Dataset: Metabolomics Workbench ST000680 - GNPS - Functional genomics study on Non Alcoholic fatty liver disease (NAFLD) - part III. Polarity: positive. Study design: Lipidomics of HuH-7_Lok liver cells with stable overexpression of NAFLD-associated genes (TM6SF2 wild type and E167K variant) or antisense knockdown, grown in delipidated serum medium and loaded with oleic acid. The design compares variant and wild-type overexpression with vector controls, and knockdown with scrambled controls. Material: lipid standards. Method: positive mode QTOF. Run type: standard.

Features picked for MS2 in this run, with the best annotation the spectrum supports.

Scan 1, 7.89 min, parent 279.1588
121.0282 (4, C7H5O2+), 149.0231 (100, C8H5O3+), 205.0856 (13, C12H13O3+), 279.1592 (10, C16H23O4+ precursor)
Assignment: Likely formula C16H22O4 ([M+H]+, ion C16H23O4+). (p = 0.90).
Chance of each structure for C16H22O4 [M+H]+: Dibutyl phthalate, CCCCOC(=O)c1ccccc1C(=O)OCCCC: 38%; Diisobutyl phthalate, CC(C)COC(=O)c1ccccc1C(=O)OCC(C)C: 8%; Octyl hydrogen phthalate, CCCCCCCCOC(=O)c1ccccc1C(=O)O: 6%; Butyl isobutyl phthalate, CCCCOC(=O)c1ccccc1C(=O)OCC(C)C: 4%; not listed: 44%

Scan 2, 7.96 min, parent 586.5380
239.2309 (2), 285.2421 (2), 313.2740 (19, C19H37O3+), 551.4993 (100, C35H67O4+), 569.4326 (6), 569.5201 (4), 586.5392 (17, C35H72NO5+ precursor)
Assignment: Likely formula C35H68O5 ([M+NH4]+, ion C35H72NO5+). Class: Glycerolipids. (p = 0.98)

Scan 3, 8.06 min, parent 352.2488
74.0979 (100, C4H12N+), 86.0981 (5), 88.1157 (2), 335.2086 (4), 352.2497 (61, C20H34NO4+ precursor)
Assignment: Composition C20H34NO4+; not identified further. (p = 0.95)

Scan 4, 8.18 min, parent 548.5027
107.0489 (11, C7H7O+), 149.0591 (26, C9H9O2+), 163.1120 (5, C11H15O+), 167.0701 (13, C9H11O3+), 205.1205 (3), 419.3503 (78, C27H47O3+), 475.4122 (100, C31H55O3+), 531.4761 (14, C35H63O3+), 548.5032 (98, C35H66NO3+ precursor)
Assignment: Composition C35H66NO3+; not identified further. (p = 1.00)

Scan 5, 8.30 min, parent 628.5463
309.2698 (1), 355.2856 (7, C21H39O4+), 383.3173 (32, C23H43O4+), 411.3482 (37, C25H47O4+), 439.3805 (7, C27H51O4+), 439.3977 (3), 467.4093 (31, C29H55O4+), 495.4364 (5, C31H59O4+), 499.2633 (2), 611.3216 (2), 611.3611 (8), 611.4726 (1), 611.5571 (2), 628.5514 (100, C37H74NO6+ precursor)
Assignment: Best ion formula, uncertain: C37H74NO6+.

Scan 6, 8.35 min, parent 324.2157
88.1146 (3), 113.0588 (2, C6H9O2+), 121.0356 (2), 149.0232 (45, C8H5O3+), 205.0853 (21), 223.1114 (2), 241.1672 (2), 279.1583 (38, C16H23O4+), 282.1406 (3), 282.1761 (2), 289.1678 (4), 307.1666 (2), 307.2574 (4), 324.2178 (100, C18H30NO4+ precursor)
Assignment: Composition C18H30NO4+; not identified further. (p = 0.91)

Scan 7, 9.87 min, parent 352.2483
74.0977 (100, C4H12N+), 86.0972 (3), 88.1111 (3), 352.2474 (62, C20H34NO4+ precursor)
Assignment: Composition C20H34NO4+; not identified further. (p = 0.95)

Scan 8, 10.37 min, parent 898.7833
573.4958 (2), 575.5059 (15, C37H67O4+), 577.5135 (2, C37H69O4+), 577.5292 (3, C41H69O+), 593.8228 (2), 599.5025 (8, C39H67O4+), 601.5197 (4, C39H69O4+), 603.5365 (2, C39H71O4+), 610.8792 (2), 627.5361 (2, C41H71O4+), 629.5557 (5), 761.5039 (1), 881.7548 (5, C57H101O6+), 898.7783 (100, C57H104NO6+ precursor)
Assignment: Composition C57H104NO6+; not identified further. (p = 1.00)

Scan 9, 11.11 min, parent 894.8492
579.5332 (44, C37H71O4+), 607.5646 (84, C39H75O4+), 894.8467 (100, C56H112NO6+ precursor)
Assignment: Likely formula C56H108O6 ([M+NH4]+, ion C56H112NO6+). Class: Glycerolipids. (p = 0.99)

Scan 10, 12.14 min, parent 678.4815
133.0842 (1), 247.2045 (1, C17H27O+), 273.2151 (1), 291.2330 (3, C19H31O2+), 535.3153 (3, C26H47O11+), 580.5342 (10), 618.5146 (1), 659.3446 (1), 661.4510 (11, C35H65O11+), 676.3166 (1), 678.4750 (100, C35H68NO11+ precursor)
Assignment: Likely formula C35H64O11 ([M+NH4]+, ion C35H68NO11+). (p = 0.96).
Chance of each structure for C35H64O11 [M+NH4]+: CCCCCCCCCc1ccc(OCCOCCOCCOCCOCCOCCOCCOCCOCCOCCO)cc1: 29%; CCCCCCCCCc1ccccc1OCCOCCOCCOCCOCCOCCOCCOCCOCCOCCO: 7%; CCC(C)CCC(CC)c1ccc(OCCOCCOCCOCCOCCOCCOCCOCCOCCOCCO)cc1: 7%; CC(C)CCCCCCc1ccc(OCCOCCOCCOCCOCCOCCOCCOCCOCCOCCO)cc1: 6%; CCCCCCC(C)(C)c1ccc(OCCOCCOCCOCCOCCOCCOCCOCCOCCOCCO)cc1: 6%; not listed: 45%
